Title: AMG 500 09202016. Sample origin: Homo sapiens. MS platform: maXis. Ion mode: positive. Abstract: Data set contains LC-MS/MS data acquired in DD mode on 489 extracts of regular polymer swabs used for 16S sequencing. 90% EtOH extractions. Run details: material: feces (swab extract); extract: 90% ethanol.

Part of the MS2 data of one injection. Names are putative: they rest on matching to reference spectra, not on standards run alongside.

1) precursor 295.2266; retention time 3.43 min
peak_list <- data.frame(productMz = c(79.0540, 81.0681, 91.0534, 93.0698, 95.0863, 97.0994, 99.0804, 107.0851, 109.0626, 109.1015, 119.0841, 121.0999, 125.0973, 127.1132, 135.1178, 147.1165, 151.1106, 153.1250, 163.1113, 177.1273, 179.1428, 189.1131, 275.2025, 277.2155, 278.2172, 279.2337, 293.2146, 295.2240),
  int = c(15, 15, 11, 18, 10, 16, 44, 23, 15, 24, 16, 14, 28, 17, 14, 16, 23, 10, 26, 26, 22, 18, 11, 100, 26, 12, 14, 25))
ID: Ion formula C18H31O3+; adduct and structure open. Confidence 1.00.
Annotated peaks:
79.0540: C6H7+
91.0534: C7H7+
93.0698: C7H9+
95.0863: C7H11+
99.0804: C6H11O+ (loss of C12H20O2)
107.0851: C8H11+ (loss of C10H20O3)
109.1015: C8H13+ (loss of C10H18O3)
147.1165: C11H15+ (loss of C7H16O3)
151.1106: C10H15O+ (loss of C8H16O2)
163.1113: C11H15O+ (loss of C7H16O2)
177.1273: C12H17O+ (loss of C6H14O2)
179.1428: C12H19O+ (loss of C6H12O2)
277.2155: C18H29O2+ (loss of H2O)
295.2240: C18H31O3+ precursor

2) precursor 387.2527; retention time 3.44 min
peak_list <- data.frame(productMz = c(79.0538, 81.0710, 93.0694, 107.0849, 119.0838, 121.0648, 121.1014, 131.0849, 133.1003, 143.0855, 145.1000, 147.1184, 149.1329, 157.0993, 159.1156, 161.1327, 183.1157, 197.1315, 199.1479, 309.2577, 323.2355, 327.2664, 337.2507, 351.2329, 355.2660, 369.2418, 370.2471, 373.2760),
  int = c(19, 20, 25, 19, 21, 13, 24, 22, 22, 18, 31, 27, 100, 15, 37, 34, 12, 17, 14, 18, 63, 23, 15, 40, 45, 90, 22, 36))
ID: Ion formula C24H35O4+; adduct and structure open. Class: Steroids and steroid derivatives. Confidence 0.99.
Annotated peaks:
79.0538: C6H7+
93.0694: C7H9+
107.0849: C8H11+
121.0648: C8H9O+
121.1014: C9H13+
131.0849: C10H11+
133.1003: C10H13+
143.0855: C11H11+
145.1000: C11H13+
149.1329: C11H17+
159.1156: C12H15+
161.1327: C12H17+
183.1157: C14H15+
197.1315: C15H17+ (loss of C9H18O4)
199.1479: C15H19+ (loss of C9H16O4)
309.2577: C23H33+ (loss of CH2O4)
323.2355: C23H31O+ (loss of CH2O2 + H2O)
369.2418: C24H33O3+ (loss of H2O)

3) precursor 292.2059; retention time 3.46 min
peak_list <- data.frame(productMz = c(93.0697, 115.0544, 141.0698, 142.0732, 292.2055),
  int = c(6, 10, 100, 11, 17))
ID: Ion formula C21H26N+; adduct and structure open. Class: Naphthalenes. Confidence 0.99.
Annotated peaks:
93.0697: C7H9+ (loss of C14H17N)
115.0544: C9H7+ (loss of C12H19N)
141.0698: C11H9+ (loss of C10H17N)
292.2055: C21H26N+ precursor

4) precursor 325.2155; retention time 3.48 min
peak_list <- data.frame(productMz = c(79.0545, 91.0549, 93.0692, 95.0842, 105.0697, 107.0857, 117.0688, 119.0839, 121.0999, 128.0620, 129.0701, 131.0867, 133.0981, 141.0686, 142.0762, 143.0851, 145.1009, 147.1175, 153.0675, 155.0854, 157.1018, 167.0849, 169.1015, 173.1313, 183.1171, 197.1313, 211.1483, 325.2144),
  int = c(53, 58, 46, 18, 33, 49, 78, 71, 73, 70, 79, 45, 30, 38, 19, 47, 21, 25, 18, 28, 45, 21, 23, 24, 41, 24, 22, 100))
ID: Ion formula C22H29O2+; adduct and structure open. Confidence 1.00.
Annotated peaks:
79.0545: C6H7+
91.0549: C7H7+
93.0692: C7H9+
105.0697: C8H9+
107.0857: C8H11+
117.0688: C9H9+
128.0620: C10H8+•
129.0701: C10H9+ (loss of C12H20O2)
143.0851: C11H11+ (loss of C11H18O2)
145.1009: C11H13+ (loss of C11H16O2)
147.1175: C11H15+ (loss of C11H14O2)
155.0854: C12H11+ (loss of C10H18O2)
157.1018: C12H13+ (loss of C10H16O2)
167.0849: C13H11+ (loss of C9H18O2)
169.1015: C13H13+ (loss of C9H16O2)
173.1313: C13H17+ (loss of C9H12O2)
183.1171: C14H15+ (loss of C8H14O2)
197.1313: C15H17+ (loss of C7H12O2)
211.1483: C16H19+ (loss of C6H10O2)
325.2144: C22H29O2+ precursor
Possible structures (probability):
0.16 Iloprost, CC#CCC(C)C(O)C=CC1C(O)CC2CC(=CCCCC(=O)O)CC21 as [M+H-2H2O]+
0.07 CCC=CCC=CCC=CCC=CCC#CC=CC1CCC(=O)O1 as [M+H]+
0.77 not listed

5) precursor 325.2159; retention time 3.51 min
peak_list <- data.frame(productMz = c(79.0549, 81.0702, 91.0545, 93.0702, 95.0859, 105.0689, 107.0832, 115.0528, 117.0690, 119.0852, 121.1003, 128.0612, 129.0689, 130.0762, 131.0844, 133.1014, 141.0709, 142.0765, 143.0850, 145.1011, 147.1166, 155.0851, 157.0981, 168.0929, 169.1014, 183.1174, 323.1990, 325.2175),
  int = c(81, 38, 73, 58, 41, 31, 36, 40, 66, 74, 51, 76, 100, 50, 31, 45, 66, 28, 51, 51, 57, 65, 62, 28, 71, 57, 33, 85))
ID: Ion formula C22H29O2+; adduct and structure open. Confidence 1.00.
Annotated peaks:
79.0549: C6H7+
81.0702: C6H9+
91.0545: C7H7+
93.0702: C7H9+
95.0859: C7H11+
105.0689: C8H9+
117.0690: C9H9+
119.0852: C9H11+
121.1003: C9H13+
128.0612: C10H8+•
129.0689: C10H9+ (loss of C12H20O2)
131.0844: C10H11+ (loss of C12H18O2)
133.1014: C10H13+ (loss of C12H16O2)
143.0850: C11H11+ (loss of C11H18O2)
145.1011: C11H13+ (loss of C11H16O2)
147.1166: C11H15+ (loss of C11H14O2)
155.0851: C12H11+ (loss of C10H18O2)
168.0929: C13H12+•
169.1014: C13H13+ (loss of C9H16O2)
183.1174: C14H15+ (loss of C8H14O2)
325.2175: C22H29O2+ precursor

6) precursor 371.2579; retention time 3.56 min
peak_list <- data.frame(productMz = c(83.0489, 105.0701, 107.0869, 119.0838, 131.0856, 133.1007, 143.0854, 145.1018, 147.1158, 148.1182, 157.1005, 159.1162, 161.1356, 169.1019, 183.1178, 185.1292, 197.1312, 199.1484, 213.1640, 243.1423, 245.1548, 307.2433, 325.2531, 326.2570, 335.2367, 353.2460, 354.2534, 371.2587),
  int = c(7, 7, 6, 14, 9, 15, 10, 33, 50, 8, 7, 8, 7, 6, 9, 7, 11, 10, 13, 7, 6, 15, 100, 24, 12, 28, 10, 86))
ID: Ion formula C24H35O3+; adduct and structure open. Class: Steroids and steroid derivatives. Confidence 1.00.
Annotated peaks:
83.0489: C5H7O+
105.0701: C8H9+
131.0856: C10H11+
133.1007: C10H13+
143.0854: C11H11+
145.1018: C11H13+
147.1158: C11H15+
157.1005: C12H13+
159.1162: C12H15+
197.1312: C15H17+ (loss of C9H18O3)
199.1484: C15H19+ (loss of C9H16O3)
213.1640: C16H21+ (loss of C8H14O3)
325.2531: C23H33O+ (loss of CH2O2)
335.2367: C24H31O+ (loss of 2 H2O)
353.2460: C24H33O2+ (loss of H2O)
371.2587: C24H35O3+ precursor
Possible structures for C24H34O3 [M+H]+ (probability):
0.10 CC(CCC(=O)O)C1CCC2C3C=CC4C=CCCC4(C)C3CC(=O)C12C (in silico)
0.04 3-Oxo-5beta-chola-8(14),11-dien-24-oic Acid, CC(CCC(=O)O)C1CCC2=C3CCC4CC(=O)CCC4(C)C3C=CC21C
0.86 not listed

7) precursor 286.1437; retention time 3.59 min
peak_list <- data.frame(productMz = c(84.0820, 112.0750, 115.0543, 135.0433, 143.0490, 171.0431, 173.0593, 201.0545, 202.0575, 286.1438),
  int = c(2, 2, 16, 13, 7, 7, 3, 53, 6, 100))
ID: [M+H]+, C17H19NO3, O=C(C=CC=Cc1ccc2c(c1)OCO2)N1CCCCC1, Piperine [level 2]. Compound class: Alkaloids and derivatives.
Annotated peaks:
112.0750: C6H10NO+ (piece *C(=O)N1CCCCC1)
115.0543: C9H7+ (loss of C8H13NO3)
135.0433: C8H7O2+ (loss of C9H13NO)
143.0490: C10H7O+ (loss of C7H13NO2)
171.0431: C11H7O2+ (loss of C6H13NO)
173.0593: C11H9O2+ (piece *C=CC=Cc1ccc2c(c1)OCO2)
201.0545: C12H9O3+ (piece *C(=O)C=CC=Cc1ccc2c(c1)OCO2)
286.1438: C17H20NO3+ precursor

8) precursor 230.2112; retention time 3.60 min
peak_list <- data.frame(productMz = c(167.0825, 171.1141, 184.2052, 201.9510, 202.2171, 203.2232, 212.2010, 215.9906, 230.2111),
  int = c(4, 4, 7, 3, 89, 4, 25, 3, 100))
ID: C13H28NO2+; most likely C13H27NO2 as [M+H]+. No structure assigned. Confidence 0.97.
Annotated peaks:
184.2052: C12H26N+ (loss of CH2O2)
202.2171: C12H28NO+ (loss of CO)
212.2010: C13H26NO+ (loss of H2O)
230.2111: C13H28NO2+ precursor

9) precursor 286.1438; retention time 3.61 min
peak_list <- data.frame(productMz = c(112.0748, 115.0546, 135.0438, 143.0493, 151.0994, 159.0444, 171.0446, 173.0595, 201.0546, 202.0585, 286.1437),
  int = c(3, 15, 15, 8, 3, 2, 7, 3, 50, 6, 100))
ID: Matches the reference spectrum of Piperine. Formula C17H19NO3, ion [M+H]+, structure O=C(C=CC=Cc1ccc2c(c1)OCO2)N1CCCCC1. Class: Alkaloids and derivatives.
Annotated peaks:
112.0748: C6H10NO+ (piece *C(=O)N1CCCCC1)
115.0546: C9H7+ (loss of C8H13NO3)
135.0438: C8H7O2+ (loss of C9H13NO)
143.0493: C10H7O+ (loss of C7H13NO2)
159.0444: C10H7O2+ (loss of C7H13NO)
171.0446: C11H7O2+ (loss of C6H13NO)
173.0595: C11H9O2+ (piece *C=CC=Cc1ccc2c(c1)OCO2)
201.0546: C12H9O3+ (piece *C(=O)C=CC=Cc1ccc2c(c1)OCO2)
286.1437: C17H20NO3+ precursor

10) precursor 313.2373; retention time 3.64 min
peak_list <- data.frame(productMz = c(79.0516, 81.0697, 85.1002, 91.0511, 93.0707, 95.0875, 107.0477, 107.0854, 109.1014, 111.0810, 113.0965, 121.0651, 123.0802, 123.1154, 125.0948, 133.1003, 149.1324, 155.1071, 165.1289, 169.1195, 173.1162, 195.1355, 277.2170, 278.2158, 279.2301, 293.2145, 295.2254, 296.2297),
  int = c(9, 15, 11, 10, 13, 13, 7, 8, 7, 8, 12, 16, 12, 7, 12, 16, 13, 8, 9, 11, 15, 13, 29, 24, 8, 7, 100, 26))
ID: Ion formula C18H33O4+; adduct and structure open. Confidence 0.98.
Annotated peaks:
81.0697: C6H9+
85.1002: C6H13+
107.0854: C8H11+
109.1014: C8H13+
111.0810: C7H11O+
113.0965: C7H13O+
121.0651: C8H9O+ (loss of C10H24O3)
123.0802: C8H11O+ (loss of C10H22O3)
133.1003: C10H13+ (loss of C8H20O4)
149.1324: C11H17+ (loss of C7H16O4)
155.1071: C9H15O2+ (loss of C9H18O2)
173.1162: C9H17O3+ (loss of C9H16O)
295.2254: C18H31O3+ (loss of H2O)

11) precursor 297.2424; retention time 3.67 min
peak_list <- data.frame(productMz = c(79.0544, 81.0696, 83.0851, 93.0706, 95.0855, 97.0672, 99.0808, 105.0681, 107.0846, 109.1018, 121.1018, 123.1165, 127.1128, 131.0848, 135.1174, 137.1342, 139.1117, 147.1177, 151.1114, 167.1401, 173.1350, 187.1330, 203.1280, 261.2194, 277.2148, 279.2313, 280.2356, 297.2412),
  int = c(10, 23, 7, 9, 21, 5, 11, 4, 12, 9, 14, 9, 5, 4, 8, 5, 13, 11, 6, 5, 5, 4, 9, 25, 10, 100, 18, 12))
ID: Ion formula C18H33O3+; adduct and structure open. Confidence 1.00.
Annotated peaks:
79.0544: C6H7+
81.0696: C6H9+
83.0851: C6H11+
93.0706: C7H9+
95.0855: C7H11+
99.0808: C6H11O+ (loss of C12H22O2)
107.0846: C8H11+ (loss of C10H22O3)
109.1018: C8H13+ (loss of C10H20O3)
121.1018: C9H13+ (loss of C9H20O3)
123.1165: C9H15+ (loss of C9H18O3)
131.0848: C10H11+ (loss of C8H22O3)
135.1174: C10H15+ (loss of C8H18O3)
139.1117: C9H15O+ (loss of C9H18O2)
151.1114: C10H15O+ (loss of C8H18O2)
187.1330: C10H19O3+ (loss of C8H14)
279.2313: C18H31O2+ (loss of H2O)
297.2412: C18H33O3+ precursor

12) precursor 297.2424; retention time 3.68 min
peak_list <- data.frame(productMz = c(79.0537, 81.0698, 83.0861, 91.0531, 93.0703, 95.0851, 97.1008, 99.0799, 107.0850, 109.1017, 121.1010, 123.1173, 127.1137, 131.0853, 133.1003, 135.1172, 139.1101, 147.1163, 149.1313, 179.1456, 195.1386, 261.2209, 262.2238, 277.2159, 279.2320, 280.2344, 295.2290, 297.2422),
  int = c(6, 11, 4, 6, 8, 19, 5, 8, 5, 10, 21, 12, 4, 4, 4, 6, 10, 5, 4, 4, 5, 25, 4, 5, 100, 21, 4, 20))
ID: C18H33O3+; most likely C18H32O3 as [M+H]+. No structure assigned. Confidence 0.86.
Annotated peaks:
79.0537: C6H7+
81.0698: C6H9+
91.0531: C7H7+
93.0703: C7H9+
95.0851: C7H11+
97.1008: C7H13+
99.0799: C6H11O+ (loss of C12H22O2)
107.0850: C8H11+ (loss of C10H22O3)
109.1017: C8H13+ (loss of C10H20O3)
121.1010: C9H13+ (loss of C9H20O3)
123.1173: C9H15+ (loss of C9H18O3)
131.0853: C10H11+ (loss of C8H22O3)
133.1003: C10H13+ (loss of C8H20O3)
135.1172: C10H15+ (loss of C8H18O3)
147.1163: C11H15+ (loss of C7H18O3)
149.1313: C11H17+ (loss of C7H16O3)
261.2209: C18H29O+ (loss of 2 H2O)
279.2320: C18H31O2+ (loss of H2O)
297.2422: C18H33O3+ precursor

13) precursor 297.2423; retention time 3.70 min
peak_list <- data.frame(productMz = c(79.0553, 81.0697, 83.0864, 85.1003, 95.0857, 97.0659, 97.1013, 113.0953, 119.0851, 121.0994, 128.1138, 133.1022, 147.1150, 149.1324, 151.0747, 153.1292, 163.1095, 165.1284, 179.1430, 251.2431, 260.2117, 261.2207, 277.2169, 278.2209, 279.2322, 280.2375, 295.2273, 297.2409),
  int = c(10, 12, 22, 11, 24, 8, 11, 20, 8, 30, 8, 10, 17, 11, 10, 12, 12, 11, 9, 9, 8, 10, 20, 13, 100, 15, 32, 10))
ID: Ion formula C18H33O3+; adduct and structure open. Confidence 1.00.
Annotated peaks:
81.0697: C6H9+
85.1003: C6H13+
95.0857: C7H11+
97.1013: C7H13+
113.0953: C7H13O+ (loss of C11H20O2)
119.0851: C9H11+ (loss of C9H22O3)
149.1324: C11H17+ (loss of C7H16O3)
151.0747: C9H11O2+ (loss of C9H22O)
179.1430: C12H19O+ (loss of C6H14O2)
261.2207: C18H29O+ (loss of 2 H2O)
279.2322: C18H31O2+ (loss of H2O)
297.2409: C18H33O3+ precursor

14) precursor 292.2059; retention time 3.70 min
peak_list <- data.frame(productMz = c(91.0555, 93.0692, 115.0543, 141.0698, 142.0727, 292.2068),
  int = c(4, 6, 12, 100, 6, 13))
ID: Ion formula C21H26N+; adduct and structure open. Class: Naphthalenes. Confidence 0.99.
Annotated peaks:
93.0692: C7H9+ (loss of C14H17N)
115.0543: C9H7+ (loss of C12H19N)
141.0698: C11H9+ (loss of C10H17N)
292.2068: C21H26N+ precursor

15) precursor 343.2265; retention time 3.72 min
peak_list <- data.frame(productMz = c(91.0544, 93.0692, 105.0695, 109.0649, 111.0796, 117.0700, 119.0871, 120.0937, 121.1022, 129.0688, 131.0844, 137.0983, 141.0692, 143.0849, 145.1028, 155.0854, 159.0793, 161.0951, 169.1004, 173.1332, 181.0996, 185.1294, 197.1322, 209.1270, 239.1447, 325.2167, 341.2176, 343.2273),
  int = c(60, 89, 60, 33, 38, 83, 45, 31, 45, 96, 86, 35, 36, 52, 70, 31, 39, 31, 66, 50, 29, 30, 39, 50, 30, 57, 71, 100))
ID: Ion formula C22H31O3+; adduct and structure open. Confidence 1.00.
Annotated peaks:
91.0544: C7H7+
93.0692: C7H9+
105.0695: C8H9+
109.0649: C7H9O+
111.0796: C7H11O+
117.0700: C9H9+
120.0937: C9H12+•
129.0688: C10H9+
131.0844: C10H11+
141.0692: C11H9+
143.0849: C11H11+
155.0854: C12H11+ (loss of C10H20O3)
159.0793: C11H11O+ (loss of C11H20O2)
161.0951: C11H13O+ (loss of C11H18O2)
169.1004: C13H13+ (loss of C9H18O3)
197.1322: C15H17+ (loss of C7H14O3)
325.2167: C22H29O2+ (loss of H2O)
343.2273: C22H31O3+ precursor

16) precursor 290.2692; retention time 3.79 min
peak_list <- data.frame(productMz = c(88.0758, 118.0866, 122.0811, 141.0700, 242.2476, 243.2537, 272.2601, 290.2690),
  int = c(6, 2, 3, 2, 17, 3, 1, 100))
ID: Best ion formula, uncertain: C16H36NO3+. Confidence 0.50.
Annotated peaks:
88.0758: C4H10NO+
118.0866: C5H12NO2+ (loss of C11H24O)
122.0811: C4H12NO3+ (loss of C12H24)
242.2476: C15H32NO+ (loss of CH4O2)
290.2690: C16H36NO3+ precursor

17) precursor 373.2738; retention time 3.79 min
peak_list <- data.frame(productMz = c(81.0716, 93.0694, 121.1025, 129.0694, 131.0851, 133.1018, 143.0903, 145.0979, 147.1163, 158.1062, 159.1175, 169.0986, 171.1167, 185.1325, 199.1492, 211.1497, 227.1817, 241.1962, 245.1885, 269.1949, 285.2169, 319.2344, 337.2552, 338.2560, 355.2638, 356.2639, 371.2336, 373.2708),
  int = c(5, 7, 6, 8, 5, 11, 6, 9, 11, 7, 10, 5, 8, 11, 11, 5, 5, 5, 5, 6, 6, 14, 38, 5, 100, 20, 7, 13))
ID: Ion formula C24H37O3+; adduct and structure open. Class: Steroids and steroid derivatives. Confidence 0.99.
Annotated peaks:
93.0694: C7H9+
129.0694: C10H9+
131.0851: C10H11+
133.1018: C10H13+
147.1163: C11H15+
159.1175: C12H15+
171.1167: C13H15+
185.1325: C14H17+ (loss of C10H20O3)
355.2638: C24H35O2+ (loss of H2O)
373.2708: C24H37O3+ precursor

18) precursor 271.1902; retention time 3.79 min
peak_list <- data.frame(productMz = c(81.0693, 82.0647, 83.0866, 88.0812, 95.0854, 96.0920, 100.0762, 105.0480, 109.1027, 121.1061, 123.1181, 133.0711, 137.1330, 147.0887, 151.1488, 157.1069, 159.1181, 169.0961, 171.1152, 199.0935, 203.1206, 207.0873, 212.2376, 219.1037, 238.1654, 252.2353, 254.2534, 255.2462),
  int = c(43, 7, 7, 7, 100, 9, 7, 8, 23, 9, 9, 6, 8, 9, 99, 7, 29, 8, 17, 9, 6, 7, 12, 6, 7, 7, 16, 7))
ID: Ion formula C15H27O4+; adduct and structure open. Confidence 0.98.
Annotated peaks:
81.0693: C6H9+ (loss of C9H18O4)
95.0854: C7H11+ (loss of C8H16O4)
137.1330: C10H17+ (loss of C5H10O4)
151.1488: C11H19+ (loss of C4H8O4)

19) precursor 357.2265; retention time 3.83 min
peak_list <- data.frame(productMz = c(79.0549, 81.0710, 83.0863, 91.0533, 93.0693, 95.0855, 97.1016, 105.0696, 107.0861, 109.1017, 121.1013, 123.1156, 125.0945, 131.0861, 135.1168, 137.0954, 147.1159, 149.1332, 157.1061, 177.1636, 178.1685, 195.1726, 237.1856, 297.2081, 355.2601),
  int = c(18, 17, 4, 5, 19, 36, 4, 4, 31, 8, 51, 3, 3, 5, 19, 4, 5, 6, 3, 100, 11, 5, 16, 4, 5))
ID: C19H33O6+; most likely C19H32O6 as [M+H]+. No structure assigned. Confidence 0.96.
Annotated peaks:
79.0549: C6H7+
83.0863: C6H11+
91.0533: C7H7+
93.0693: C7H9+
95.0855: C7H11+
97.1016: C7H13+
105.0696: C8H9+
107.0861: C8H11+
109.1017: C8H13+
121.1013: C9H13+
131.0861: C10H11+
135.1168: C10H15+
147.1159: C11H15+
149.1332: C11H17+
177.1636: C13H21+ (loss of C6H12O6)

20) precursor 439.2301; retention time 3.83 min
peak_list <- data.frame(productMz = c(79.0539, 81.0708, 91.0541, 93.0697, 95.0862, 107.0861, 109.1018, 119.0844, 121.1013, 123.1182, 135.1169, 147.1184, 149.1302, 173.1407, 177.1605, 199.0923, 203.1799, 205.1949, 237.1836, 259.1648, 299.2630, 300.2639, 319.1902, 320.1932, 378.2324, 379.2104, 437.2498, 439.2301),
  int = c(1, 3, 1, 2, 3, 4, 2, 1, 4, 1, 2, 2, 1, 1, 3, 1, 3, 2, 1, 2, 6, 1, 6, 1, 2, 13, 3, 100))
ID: C21H36NaO8+; most likely C21H36O8 as [M+Na]+. No structure assigned. Confidence 0.93.
Annotated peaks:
79.0539: C6H7+
91.0541: C7H7+
93.0697: C7H9+
95.0862: C7H11+
107.0861: C8H11+
109.1018: C8H13+
119.0844: C9H11+
121.1013: C9H13+
135.1169: C10H15+
203.1799: C15H23+
205.1949: C15H25+
237.1836: C15H25O2+
319.1902: C19H27O4+ (loss of C2H9NaO4)
379.2104: C21H31O6+ (loss of H5NaO2)
439.2301: C21H36NaO8+ precursor

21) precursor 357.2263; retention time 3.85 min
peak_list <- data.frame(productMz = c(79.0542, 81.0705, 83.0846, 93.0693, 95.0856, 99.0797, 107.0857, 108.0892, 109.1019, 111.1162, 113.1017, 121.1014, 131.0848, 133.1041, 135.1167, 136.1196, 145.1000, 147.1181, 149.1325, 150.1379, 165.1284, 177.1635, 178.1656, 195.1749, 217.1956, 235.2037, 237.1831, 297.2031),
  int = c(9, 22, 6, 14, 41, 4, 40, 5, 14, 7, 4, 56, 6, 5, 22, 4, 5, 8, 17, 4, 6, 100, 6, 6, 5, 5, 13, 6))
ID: C19H33O6+; most likely C19H32O6 as [M+H]+. No structure assigned. Confidence 0.96.
Annotated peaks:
79.0542: C6H7+
81.0705: C6H9+
83.0846: C6H11+
93.0693: C7H9+
95.0856: C7H11+
107.0857: C8H11+
109.1019: C8H13+
111.1162: C8H15+
121.1014: C9H13+
131.0848: C10H11+
135.1167: C10H15+
145.1000: C11H13+
149.1325: C11H17+
177.1635: C13H21+ (loss of C6H12O6)
195.1749: C13H23O+ (loss of C6H10O5)
217.1956: C16H25+ (loss of C3H8O6)

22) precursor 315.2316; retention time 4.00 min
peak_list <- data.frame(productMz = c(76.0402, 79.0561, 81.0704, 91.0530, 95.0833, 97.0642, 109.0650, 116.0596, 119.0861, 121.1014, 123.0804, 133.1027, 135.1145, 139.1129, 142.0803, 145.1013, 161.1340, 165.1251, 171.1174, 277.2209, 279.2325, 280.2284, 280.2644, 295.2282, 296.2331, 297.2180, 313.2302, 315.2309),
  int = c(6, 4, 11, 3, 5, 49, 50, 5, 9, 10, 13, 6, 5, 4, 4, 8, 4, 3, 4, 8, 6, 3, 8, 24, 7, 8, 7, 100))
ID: Ion formula C21H31O2+; adduct and structure open. Class: Steroids and steroid derivatives. Confidence 1.00.
Annotated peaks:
81.0704: C6H9+
97.0642: C6H9O+
109.0650: C7H9O+
119.0861: C9H11+ (loss of C12H20O2)
121.1014: C9H13+ (loss of C12H18O2)
123.0804: C8H11O+ (loss of C13H20O)
145.1013: C11H13+ (loss of C10H18O2)
171.1174: C13H15+ (loss of C8H16O2)
315.2309: C21H31O2+ precursor
Possible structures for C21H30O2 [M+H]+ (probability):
0.29 progesterone, CC(=O)C1CCC2C3CCC4=CC(=O)CCC4(C)C3CCC12C
0.03 C=COC1CCC2C3CCC4=CC(=O)CCC4(C)C3CCC12C
0.68 not listed
